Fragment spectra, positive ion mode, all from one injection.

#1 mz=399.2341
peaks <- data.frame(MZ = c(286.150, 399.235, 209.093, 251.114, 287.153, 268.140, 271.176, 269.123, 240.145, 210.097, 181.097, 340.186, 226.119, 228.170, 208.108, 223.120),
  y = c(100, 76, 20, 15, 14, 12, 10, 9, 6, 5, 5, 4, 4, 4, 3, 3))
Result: Likely formula C17H30N6O5 ([M+H]+, ion C17H31N6O5+). (p = 0.95). RT 2.8 min.
Peaks:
181.097 C9H13N2O2+
209.093 C10H13N2O3+
240.145 C10H18N5O2+
251.114 C11H15N4O3+
268.140 C11H18N5O3+
269.123 C11H17N4O4+
271.176 C12H23N4O3+
286.150 C11H20N5O4+
340.186 C16H26N3O5+ (CH5N3 lost)
399.235 C17H31N6O5+ (precursor)

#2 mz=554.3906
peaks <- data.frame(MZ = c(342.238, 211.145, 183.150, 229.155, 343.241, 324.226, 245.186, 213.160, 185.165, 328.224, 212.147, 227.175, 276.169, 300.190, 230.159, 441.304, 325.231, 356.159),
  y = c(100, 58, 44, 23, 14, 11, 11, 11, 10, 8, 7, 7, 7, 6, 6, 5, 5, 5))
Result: Likely formula C28H51N5O6 ([M+H]+, ion C28H52N5O6+). (p = 0.98). RT 6.0 min.
Peaks:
183.150 C10H19N2O+
185.165 C10H21N2O+
211.145 C11H19N2O2+
213.160 C11H21N2O2+
227.175 C12H23N2O2+
229.155 C11H21N2O3+
245.186 C12H25N2O3+
276.169 C15H22N3O2+
328.224 C16H30N3O4+
342.238 C17H32N3O4+
441.304 C22H41N4O5+

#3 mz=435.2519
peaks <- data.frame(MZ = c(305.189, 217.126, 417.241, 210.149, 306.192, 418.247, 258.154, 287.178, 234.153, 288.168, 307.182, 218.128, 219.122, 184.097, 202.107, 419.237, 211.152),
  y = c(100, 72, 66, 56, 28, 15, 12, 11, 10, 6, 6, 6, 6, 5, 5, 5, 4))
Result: Likely formula C20H38N2O6S ([M+H]+, ion C20H39N2O6S+). (p = 0.97). RT 7.9 min.
Peaks:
184.097 C9H14NO3+
202.107 C9H16NO4+
210.149 C12H20NO2+
217.126 C11H21O2S+
219.122 C10H19O5+
234.153 C11H24NO2S+
287.178 C14H27N2O2S+
305.189 C14H29N2O3S+
307.182 C17H27N2OS+
417.241 C20H37N2O5S+ (H2O lost)

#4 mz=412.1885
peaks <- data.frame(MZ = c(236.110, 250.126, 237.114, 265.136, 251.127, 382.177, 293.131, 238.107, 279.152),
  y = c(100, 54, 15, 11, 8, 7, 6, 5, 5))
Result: [M+H]+ of C19H29N3O5S: Lipothiazole D, CC(C)CCCCCc1nc(C=CC(=O)NCC(=O)NC(CO)C(=O)O)cs1, or an isomer much like it. (p = 1.00). RT 9.8 min.
Candidates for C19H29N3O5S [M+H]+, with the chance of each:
Lipothiazole D, CC(C)CCCCCc1nc(C=CC(=O)NCC(=O)NC(CO)C(=O)O)cs1: 100%
not listed: 0%
Peaks:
236.110 C13H18NOS+
238.107 C12H16NO4+
250.126 C14H20NOS+
265.136 C14H21N2OS+
279.152 C15H23N2OS+
293.131 C15H21N2O2S+
382.177 C18H28N3O4S+ (CH2O lost)

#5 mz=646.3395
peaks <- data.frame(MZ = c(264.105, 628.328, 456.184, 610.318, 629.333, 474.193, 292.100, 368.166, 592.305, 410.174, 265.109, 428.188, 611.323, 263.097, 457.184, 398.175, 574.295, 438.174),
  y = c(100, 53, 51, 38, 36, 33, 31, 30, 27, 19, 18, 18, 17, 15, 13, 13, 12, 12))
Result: Likely formula C35H51NO8S ([M+H]+, ion C35H52NO8S+). (p = 0.94). RT 10.2 min.
Peaks:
263.097 C14H17NO2S+•
264.105 C14H18NO2S+
368.166 C22H26NO2S+
428.188 C24H30NO4S+
438.174 C22H30O7S+•
456.184 C25H30NO5S+
474.193 C25H32NO6S+
610.318 C35H48NO6S+ (2 H2O lost)
628.328 C35H50NO7S+ (H2O lost)

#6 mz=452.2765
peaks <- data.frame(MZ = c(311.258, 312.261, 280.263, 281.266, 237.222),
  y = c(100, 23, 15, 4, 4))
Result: LPE 16:1, C21H42NO7P, [M+H]+; lysophosphatidylethanolamine by its class-specific fragments. RT 11.8 min.
Peaks:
280.263 C18H34NO+
311.258 C19H35O3+

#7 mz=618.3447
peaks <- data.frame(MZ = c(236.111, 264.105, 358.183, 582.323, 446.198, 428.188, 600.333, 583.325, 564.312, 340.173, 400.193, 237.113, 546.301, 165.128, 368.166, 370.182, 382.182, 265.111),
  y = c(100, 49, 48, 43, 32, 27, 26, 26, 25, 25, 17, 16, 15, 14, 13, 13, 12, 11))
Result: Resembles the [M+H]+ spectrum of Thuggacin B (CC=C(C)C=C(C)C(O)C(C)C(O)C1OC(=O)C(CCCCCC)=Cc2csc(n2)C(C)C(O)CC(O)C=CC=CCC1O, m/z 632.3616); the precursor differs by -CH2. So [M+H]+ of C34H51NO7S. Probably one CH2 fewer (demethylated form or lower homolog); the site is not known. RT 12.0 min.
Peaks:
165.128 C11H17O+
236.111 C13H18NOS+
264.105 C14H18NO2S+
358.183 C21H28NO2S+
368.166 C22H26NO2S+
370.182 C22H28NO2S+
382.182 C23H28NO2S+
400.193 C23H30NO3S+
428.188 C24H30NO4S+
446.198 C24H32NO5S+
564.312 C34H46NO4S+ (3 H2O lost)
582.323 C34H48NO5S+ (2 H2O lost)
600.333 C34H50NO6S+ (H2O lost)

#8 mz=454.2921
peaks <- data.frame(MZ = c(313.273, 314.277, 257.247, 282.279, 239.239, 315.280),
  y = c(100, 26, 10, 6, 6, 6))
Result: LPE 16:0, C21H44NO7P, [M+H]+; lysophosphatidylethanolamine by its class-specific fragments. RT 12.7 min.
Peaks:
257.247 C16H33O2+
282.279 C18H36NO+
313.273 C19H37O3+

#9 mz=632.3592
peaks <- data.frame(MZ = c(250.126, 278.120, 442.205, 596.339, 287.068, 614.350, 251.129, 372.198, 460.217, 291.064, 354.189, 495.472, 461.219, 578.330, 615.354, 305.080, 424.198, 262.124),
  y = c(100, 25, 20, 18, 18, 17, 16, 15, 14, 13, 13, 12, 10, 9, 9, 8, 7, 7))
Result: Likely formula C35H53NO7S ([M+H]+, ion C35H54NO7S+). (p = 0.94). RT 13.1 min.
Candidates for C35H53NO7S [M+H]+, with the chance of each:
Thuggacin A, CC=C(C)C=C(C)C(O)C(C)C(O)C(O)C1CC=CC=CC(O)CC(O)C(C)c2nc(cs2)C=C(CCCCCC)C(=O)O1: 5%
Thuggacin B, CC=C(C)C=C(C)C(O)C(C)C(O)C1OC(=O)C(CCCCCC)=Cc2csc(n2)C(C)C(O)CC(O)C=CC=CCC1O: 5%
not listed: 90%
Peaks:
250.126 C14H20NOS+
278.120 C15H20NO2S+
287.068 C19H11O3+
291.064 C18H11O4+
305.080 C19H13O4+
372.198 C22H30NO2S+
442.205 C25H32NO4S+
460.217 C25H34NO5S+
578.330 C35H48NO4S+ (3 H2O lost)
596.339 C35H50NO5S+ (2 H2O lost)
614.350 C35H52NO6S+ (H2O lost)

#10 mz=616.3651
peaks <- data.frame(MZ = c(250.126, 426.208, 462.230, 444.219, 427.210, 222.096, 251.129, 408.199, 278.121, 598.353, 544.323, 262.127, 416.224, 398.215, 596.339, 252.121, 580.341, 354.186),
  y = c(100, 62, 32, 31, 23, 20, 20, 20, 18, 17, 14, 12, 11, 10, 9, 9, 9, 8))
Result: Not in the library, but it fragments like Thuggacin A (CC=C(C)C=C(C)C(O)C(C)C(O)C(O)C1CC=CC=CC(O)CC(O)C(C)c2nc(cs2)C=C(CCCCCC)C(=O)O1) offset by -15.9949 = -O. Likely C35H53NO6S, observed as [M+H]+. Treat the relationship as a lead only. RT 13.8 min.
Peaks:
250.126 C14H20NOS+
278.121 C15H20NO2S+
398.215 C24H32NO2S+
408.199 C22H32O5S+•
416.224 C24H34NO3S+
426.208 C25H32NO3S+
444.219 C25H34NO4S+
544.323 C35H46NO2S+ (H8O4 lost)
580.341 C35H50NO4S+ (2 H2O lost)
598.353 C35H52NO5S+ (H2O lost)

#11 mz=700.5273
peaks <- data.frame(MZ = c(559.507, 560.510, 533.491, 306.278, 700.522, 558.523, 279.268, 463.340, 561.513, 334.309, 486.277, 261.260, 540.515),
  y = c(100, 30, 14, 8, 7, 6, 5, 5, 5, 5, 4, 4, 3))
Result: Ion formula C39H75NO7P+; adduct and structure open. (p = 0.98). RT 15.4 min.
Peaks:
279.268 C19H35O+
306.278 C20H36NO+
334.309 C22H40NO+
533.491 C35H65O3+
558.523 C37H68NO2+
559.507 C37H67O3+
700.522 C39H75NO7P+ (precursor)

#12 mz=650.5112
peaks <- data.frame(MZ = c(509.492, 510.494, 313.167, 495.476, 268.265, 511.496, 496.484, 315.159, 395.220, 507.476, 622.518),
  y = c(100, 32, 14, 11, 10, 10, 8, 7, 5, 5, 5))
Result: Likely formula C35H72NO7P ([M+H]+, ion C35H73NO7P+). (p = 0.97). RT 16.8 min.
Peaks:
268.265 C17H34NO+
395.220 C18H36O7P+
495.476 C32H63O3+
507.476 C33H63O3+
509.492 C33H65O3+
622.518 C34H73NO6P+ (CO lost)

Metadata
Sample origin: Sorangium cellulosum
Mass spectrometer: maXis 4G
Study design: Method development for SPL-MS2, a data acquisition approach for LC-MS2 of myxobacterial extracts, compared with standard auto-MS2. Two Sorangium cellulosum strains were grown in several media, and extracts pooled from three biological replicates were measured in technical triplicate, together with medium blanks.
Medium: H medium
Strain: So ceGT47
Extract: culture extract
Method: auto-MS2
Dataset: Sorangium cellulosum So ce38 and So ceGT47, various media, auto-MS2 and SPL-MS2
Tags: myxobacteria, Sorangium cellulosum, SPL-MS2
Repository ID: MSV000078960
